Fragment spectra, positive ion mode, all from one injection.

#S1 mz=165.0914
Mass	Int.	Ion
77.0381	9	C6H5+
79.8984	5
81.0668	6
91.0526	24
93.0287	5
93.0715	8
94.0746	7
95.0506	6
103.0317	6
103.0538	14	C8H7+
104.0582	5
105.0466	8
105.0640	13
106.0676	6
107.0480	100	C7H7O+
108.0373	7
108.0513	10
109.0630	10
109.0992	7
115.0539	17	C9H7+
116.0524	7
117.0687	17	C9H9+
119.0833	22
120.0911	7
121.0642	50	C8H9O+
122.0715	61	C8H10O+•
123.0775	5
128.0610	5
131.0462	11
132.0545	8
135.0796	6	C9H11O+
136.0936	6
137.0951	33	C9H13O+
138.0963	13
155.0620	8
165.0909	23	C10H13O2+ precursor
Interpretation: C10H13O2+; most likely C10H12O2 as [M+H]+. No structure assigned. Estimated probability 0.96. Elutes at 395 s.

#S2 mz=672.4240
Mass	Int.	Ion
86.0957	12	C5H12N+
109.0871	6
140.0699	7	C7H10NO2+
146.9806	21	C2H5NaO4P+
147.0832	6
147.1194	8
150.0151	6	C5H5NNaO3+
156.1050	6
166.0106	6	C5H5NNaO4+
169.1038	9
173.1115	5
184.0724	100
185.0805	6	C9H13O4+
241.1946	6	C18H25+
251.1990	6	C16H27O2+
259.1284	7
301.2903	7
316.1278	7	C12H24NNaO5P+
353.0979	6
357.1145	5
382.3174	5
467.3754	11
489.3514	99	C28H50NaO5+
490.3589	48	C24H54NNaO5P+
491.3610	11
546.3166	6
612.4562	6
613.3470	34	C30H55NaO9P+
614.3489	15
616.3599	4
672.4222	17	C33H64NNaO9P+ precursor
Interpretation: The ion is C33H64NNaO9P+. Class: Glycerophospholipids. Estimated probability 0.99. Elutes at 294 s.

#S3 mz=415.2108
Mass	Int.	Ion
91.0536	9	C7H7+
95.0849	4
105.0691	3
107.0842	19	C8H11+
117.0691	6	C9H9+
119.0848	100	C9H11+
120.0877	10
121.1016	4	C9H13+
123.1144	3
129.0554	2
133.1001	6	C10H13+
135.0795	16	C9H11O+
135.1162	6	C10H15+
145.1016	6
147.1163	5	C11H15+
157.1031	4
159.1180	4
161.1311	6	C12H17+
163.1473	2
171.1146	3
173.1309	4	C13H17+
175.1473	9	C13H19+
189.1613	5
199.1474	3
201.1620	6	C15H21+
215.1788	5	C16H23+
223.1697	3
229.1956	6
237.1851	2
243.2088	5	C18H27+
249.1862	3
289.2144	5
343.2643	2
397.3119	4
399.3214	6
413.2643	2
Interpretation: The ion is C24H31O6+. Estimated probability 0.98. Elutes at 185 s.

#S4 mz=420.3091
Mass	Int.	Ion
49.9476	6
91.0510	14
95.0854	15	C7H11+
98.9841	15
107.0871	8
109.0968	11
116.0093	8
119.0462	13
120.0542	6
123.0421	18
123.1114	6
124.0434	6
124.9974	6
125.0924	7
135.1182	6
136.0070	6
136.0748	100	C8H10NO+
137.0795	9
147.0413	22
147.1170	6	C11H15+
155.0112	18
165.0545	61	C9H9O3+
166.0585	18
182.0794	27	C9H12NO3+
182.1839	6
183.0865	8
184.0751	11	C12H10NO+
187.0733	8
206.0328	6
247.2400	8	C18H31+
265.2547	6
315.2292	6	C21H31O2+
402.3155	6
Interpretation: C25H42NO4+; most likely C25H41NO4 as [M+H]+. No structure assigned. Estimated probability 0.93. Elutes at 296 s.
Chance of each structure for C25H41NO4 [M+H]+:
Tyr-C16:0, CCCCCCCCCCCCCCCC(=O)NC(Cc1ccc(O)cc1)C(=O)O: 30%
not listed: 70%

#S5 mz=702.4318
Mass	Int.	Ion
86.0965	4	C5H12N+
87.0990	7
125.0022	4
135.1167	4
135.9725	4
140.0685	7	C5H11NNaO2+
146.9803	13	C2H5NaO4P+
151.1123	4
184.0729	100
185.0794	13	C9H13O4+
186.0859	4
252.8750	4
259.9598	4
261.0494	5	C8H15NaO6P+
265.2554	4
281.0982	4
282.7332	4
285.2534	4
289.2089	4
308.2592	5
339.2491	5	C18H36NaO4+
387.1122	6
415.2245	6	C21H36O6P+
421.1685	4
439.2294	4
441.2393	6
497.3822	8	C29H53O6+
515.4501	4
516.3600	5	C31H51NO3P+
516.4561	4
519.3668	46	C31H51O6+
520.3712	16
521.3683	6
643.3558	36	C31H57NaO10P+
644.3517	6	C30H56NNaO10P+
645.1815	5
Interpretation: The ion is C34H66NNaO10P+. Class: Glycerophospholipids. Estimated probability 0.97. Elutes at 311 s.

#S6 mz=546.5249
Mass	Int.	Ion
79.0552	9
82.0614	8
90.9754	7
107.0894	8
135.1123	7
169.1019	7
211.1582	8
252.2682	8	C17H34N+
253.2735	17
264.2184	7
264.2684	100	C18H34N+
265.2702	27
266.2823	7	C18H36N+
277.1396	7
282.2822	13
283.2910	9
286.2638	7
288.2754	7
304.2083	9
507.4751	8
544.5131	4
Interpretation: Fragments are those of a ceramide. Mass fits Cer 18:1;O2/18:1, C36H69NO3, as [M+H-H2O]+. Elutes at 453 s.

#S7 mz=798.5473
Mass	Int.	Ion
83.0855	3
85.0813	2
86.1205	3
108.0455	4
125.0011	3
127.1230	3
159.1201	3
167.1724	2
173.9180	3
184.0729	27	C5H15NO4P+
200.1866	2
240.2647	2
254.2552	3
264.2778	3
266.2845	4
284.2918	4
308.2908	3
309.3139	2
312.2873	4
313.2952	3
326.2381	4
326.3038	11	C20H40NO2+
327.3060	4
339.2286	3
341.2841	3
356.2615	2
372.2932	2
373.2665	3
447.3801	2
520.5158	3
521.5132	4
538.5176	100	C34H68NO3+
539.5224	25
540.5214	6
562.2755	2
765.3024	2
Interpretation: C40H81NO12P+; most likely C40H80NO12P as [M+H]+. No structure assigned. Class: Sphingolipids. Estimated probability 0.90. Elutes at 286 s.

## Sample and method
Organism or sample type: Mus musculus
Acquired on: impact
Material: feces
Genotype: ApoE knockout
Dataset: ApoE-Knockout Mice Hypoxia Antibiotics
Accession: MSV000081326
